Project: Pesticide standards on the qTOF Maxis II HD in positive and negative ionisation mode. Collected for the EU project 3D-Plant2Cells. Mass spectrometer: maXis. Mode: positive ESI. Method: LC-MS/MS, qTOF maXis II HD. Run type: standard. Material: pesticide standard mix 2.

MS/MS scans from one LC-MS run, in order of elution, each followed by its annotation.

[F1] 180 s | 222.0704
92.0499; 2 "C6H6N+"
96.0029; 3
109.0110; 4 "C6H5S+"
123.0141; 10
124.0217; 14 "C6H6NS+"
150.0252; 71 "C7H6N2S+•"
151.0279; 5
165.0488; 100 "C8H9N2S+ from *N(C)c1nc2ccccc2s1"
166.0513; 6
Result: [M+H]+ of Methabenzthiazuron (C10H11N3OS); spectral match. CNC(=O)N(C)c1nc2ccccc2s1. Belongs to Organoheterocyclic compounds > Benzothiazoles.

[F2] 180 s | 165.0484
80.0492; 4 "C5H6N+"
96.0030; 23 "C5H4S+•"
109.0106; 7 "C6H5S+"
118.0530; 3
122.0062; 3
123.0139; 31 "C6H5NS+•"
124.0213; 12 "C6H6NS+"
150.0250; 100 "C7H6N2S+•"
151.0277; 5
165.0488; 74 "C8H9N2S+ precursor"
Result: Composition C8H9N2S+; not identified further. Likely class: Benzothiazoles. May be an in-source fragment.

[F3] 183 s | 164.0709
77.0380; 14 "C6H5+"
79.0535; 15 "C6H7+"
95.0492; 22 "C6H7O+"
96.0030; 7
96.0499; 2
105.0447; 62
106.0482; 4
107.0493; 100 "C7H7O+"
108.0513; 3
123.0137; 8
150.0252; 25
Result: Composition C9H10NO2+; not identified further.

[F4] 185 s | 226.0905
77.0384; 4 "C6H5+ phenyl"
79.0540; 12 "C6H7+"
95.0494; 7 "C6H7O+"
105.0447; 20
107.0494; 100 "C7H7O+"
108.0532; 6
121.0651; 3 "C8H9O+"
122.0723; 3
Result: C11H15NO2S, seen as [M+H]+. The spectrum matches Ethiofencarb, CCSCc1ccccc1OC(=O)NC (MSI level 2).

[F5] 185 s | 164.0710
77.0391; 10 "C6H5+"
79.0543; 18 "C6H7+"
95.0492; 22 "C6H7O+"
96.0026; 3
105.0446; 55
106.0476; 4
107.0493; 100 "C7H7O+"
108.0525; 4
123.0134; 4
150.0242; 8
Result: Composition C9H10NO2+; not identified further.

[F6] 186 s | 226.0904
77.0383; 4 "C6H5+ phenyl"
79.0540; 12 "C6H7+"
95.0493; 8 "C6H7O+"
105.0449; 22
107.0495; 100 "C7H7O+"
108.0528; 6
Result: Ethiofencarb, C11H15NO2S, [M+H]+, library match (level 2). SMILES CCSCc1ccccc1OC(=O)NC. (Benzene and substituted derivatives)

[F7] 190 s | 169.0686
77.0379; 15 "C6H5+"
78.0468; 2
79.0527; 7
91.0541; 27 "C7H7+"
93.0691; 9
94.0779; 2
95.0492; 17 "C6H7O+"
103.0568; 9
105.0445; 49
106.0490; 3
107.0496; 100 "C7H7O+"
108.0496; 2
121.0652; 92 "C8H9O+"
122.0725; 42 "C8H10O+•"
125.0415; 2
135.0248; 3
153.0382; 5 "C8H9OS+"
154.0453; 7
169.0682; 6 "C9H13OS+ precursor"
Result: Ion C9H13OS+, likely [M+H]+ of C9H12OS; structure open.
Candidates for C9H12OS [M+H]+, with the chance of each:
- 3,5-dimethyl-4-(methylsulfanyl)phenol, CSc1c(C)cc(O)cc1C (0.18)
- 2,5-dimethyl-4-methylsulfanylphenol, CSc1cc(C)c(O)cc1C (0.03)
- not listed (0.79)

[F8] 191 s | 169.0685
77.0382; 17 "C6H5+"
78.0448; 4
79.0548; 10 "C6H7+"
91.0542; 31 "C7H7+"
92.0587; 2
93.0712; 7
95.0488; 18 "C6H7O+"
103.0552; 7 "C8H7+"
104.0608; 3
105.0450; 51
105.0703; 2
106.0475; 2
107.0493; 100 "C7H7O+"
108.0511; 6
111.0287; 3
121.0650; 69 "C8H9O+"
122.0723; 43 "C8H10O+•"
154.0440; 9
169.0679; 6 "C9H13OS+ precursor"
Result: Ion C9H13OS+, likely [M+H]+ of C9H12OS; structure open.
Candidates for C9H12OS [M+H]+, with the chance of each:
- 3,5-dimethyl-4-(methylsulfanyl)phenol, CSc1c(C)cc(O)cc1C (0.18)
- 2,5-dimethyl-4-methylsulfanylphenol, CSc1cc(C)c(O)cc1C (0.03)
- not listed (0.79)

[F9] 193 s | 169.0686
77.0388; 15 "C6H5+"
78.0470; 5
79.0540; 7 "C6H7+"
91.0548; 46 "C7H7+"
92.0588; 2
93.0704; 13 "C7H9+"
95.0497; 20 "C6H7O+"
103.0548; 6 "C8H7+"
104.0618; 3
105.0450; 67
106.0482; 3
107.0495; 95 "C7H7O+"
108.0526; 8
111.0270; 7 "C6H7S+"
121.0651; 100 "C8H9O+"
122.0726; 65 "C8H10O+•"
123.0779; 2
135.0248; 3
139.0210; 2
154.0457; 13 "C8H10OS+•"
169.0688; 8 "C9H13OS+ precursor"
Result: Ion C9H13OS+, likely [M+H]+ of C9H12OS; structure open.
Candidates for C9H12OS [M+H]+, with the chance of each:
- 3,5-dimethyl-4-(methylsulfanyl)phenol, CSc1c(C)cc(O)cc1C (0.18)
- 2,5-dimethyl-4-methylsulfanylphenol, CSc1cc(C)c(O)cc1C (0.03)
- not listed (0.79)

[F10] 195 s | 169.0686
77.0382; 20 "C6H5+"
78.0456; 6
79.0546; 11 "C6H7+"
91.0545; 36 "C7H7+"
92.0586; 2
93.0698; 11 "C7H9+"
95.0492; 25 "C6H7O+"
103.0558; 6
104.0616; 2
105.0450; 67
106.0487; 3
107.0494; 100 "C7H7O+"
108.0540; 5
111.0263; 4
121.0652; 86 "C8H9O+"
122.0727; 51 "C8H10O+•"
123.0772; 2
135.0242; 3
153.0363; 2
154.0453; 8
169.0692; 6 "C9H13OS+ precursor"
Result: Composition C9H13OS+; not identified further. May be an in-source fragment.

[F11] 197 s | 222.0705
109.0108; 3 "C6H5S+"
123.0144; 6
123.0447; 9
124.0212; 11 "C6H6NS+"
150.0250; 59 "C7H6N2S+•"
151.0281; 4
165.0488; 100 "C8H9N2S+ from *N(C)c1nc2ccccc2s1"
165.0898; 3
166.0515; 6
222.0695; 3 "C10H12N3OS+ precursor"
Result: Methabenzthiazuron, C10H11N3OS, [M+H]+, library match (level 2). SMILES CNC(=O)N(C)c1nc2ccccc2s1. Belongs to Organoheterocyclic compounds / Benzothiazoles.

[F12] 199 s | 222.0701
109.0099; 4
123.0134; 6
123.0445; 7
124.0220; 10 "C6H6NS+"
150.0250; 52 "C7H6N2S+•"
151.0288; 5
165.0487; 100 "C8H9N2S+ from *N(C)c1nc2ccccc2s1"
165.0918; 4
166.0515; 9
222.0687; 2 "C10H12N3OS+ precursor"
Result: [M+H]+ of Methabenzthiazuron (C10H11N3OS); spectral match. CNC(=O)N(C)c1nc2ccccc2s1. (Benzothiazoles)

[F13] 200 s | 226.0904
77.0384; 7 "C6H5+ phenyl"
79.0540; 3
91.0547; 21 "C7H7+"
93.0701; 15 "C7H9+"
95.0493; 10
105.0449; 28
107.0493; 47 "C7H7O+"
108.0535; 4
121.0651; 100 "C8H9O+"
122.0726; 63 "C8H10O+•"
123.0774; 5
153.0385; 2
154.0450; 7
169.0692; 39 "C9H13OS+ from *Oc1cc(C)c(SC)c(C)c1"
Result: Methiocarb, C11H15NO2S, [M+H]+, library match (level 2). SMILES CNC(=O)Oc1cc(C)c(SC)c(C)c1. Class: Benzenoids > Benzene and substituted derivatives.

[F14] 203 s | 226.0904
77.0381; 7 "C6H5+ phenyl"
79.0540; 3
91.0546; 24 "C7H7+"
93.0703; 17 "C7H9+"
94.0755; 2
95.0499; 10
105.0449; 30
106.0475; 2
107.0495; 53 "C7H7O+"
108.0532; 4
121.0652; 100 "C8H9O+"
122.0726; 61 "C8H10O+•"
123.0776; 5
154.0452; 6
169.0689; 29 "C9H13OS+ from *Oc1cc(C)c(SC)c(C)c1"
Result: Methiocarb, C11H15NO2S, [M+H]+, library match (level 2). SMILES O(C(=O)NC)c1cc(C)c(SC)c(C)c1. Belongs to Benzenoids / Benzene and substituted derivatives.

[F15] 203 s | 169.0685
77.0383; 14 "C6H5+"
78.0465; 4
79.0540; 10 "C6H7+"
91.0545; 37 "C7H7+"
93.0701; 11 "C7H9+"
95.0494; 21 "C6H7O+"
103.0543; 4 "C8H7+"
105.0451; 65
106.0475; 4
107.0497; 100 "C7H7O+"
108.0532; 7
111.0269; 3
121.0653; 73 "C8H9O+"
122.0726; 51 "C8H10O+•"
135.0262; 2
153.0367; 4
154.0451; 8
169.0691; 6 "C9H13OS+ precursor"
Result: Composition C9H13OS+; not identified further. May be an in-source fragment. May be an in-source fragment of F13.

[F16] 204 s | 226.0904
77.0384; 8 "C6H5+ phenyl"
79.0543; 4
91.0547; 26 "C7H7+"
93.0700; 21 "C7H9+"
94.0748; 3
95.0494; 13
103.0545; 2
105.0449; 39
106.0470; 3
107.0494; 55 "C7H7O+"
108.0538; 4
121.0651; 100 "C8H9O+"
122.0726; 69 "C8H10O+•"
123.0771; 5
154.0453; 6
169.0688; 31 "C9H13OS+ from *Oc1cc(C)c(SC)c(C)c1"
Result: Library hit: Methiocarb; C11H15NO2S; [M+H]+; CNC(=O)Oc1cc(C)c(SC)c(C)c1. Belongs to Benzenoids / Benzene and substituted derivatives.

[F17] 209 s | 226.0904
77.0379; 5 "C6H5+"
79.0522; 5
91.0541; 24 "C7H7+"
93.0702; 20 "C7H9+"
94.0773; 3
95.0495; 14
105.0453; 47
106.0499; 2
107.0492; 84 "C7H7O+"
108.0524; 2
116.9694; 2
121.0653; 100 "C8H9O+"
122.0730; 61 "C8H10O+•"
123.0769; 6
127.0144; 2
139.0180; 2
154.0462; 3
169.0682; 48 "C9H13OS+"
Result: C11H15NO2S, [M+H]+: Methiocarb or an isomer (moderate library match). CNC(=O)Oc1cc(C)c(SC)c(C)c1

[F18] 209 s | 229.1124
74.0047; 3
116.0281; 32 "C3H6N3S+"
142.0449; 8
142.9920; 2
156.0588; 5 "C6H10N3S+"
157.0655; 14
172.0913; 100 "C7H14N3S+ from *N(C)c1nnc(C(C)(C)C)s1"
229.1124; 13 "C9H17N4OS+ precursor"
Result: Putatively Tebuthiuron (C9H16N4OS, [M+H]+): n1nc(C(C)(C)C)sc1N(C)C(=O)NC. Compound class: Organoheterocyclic compounds / Azoles.
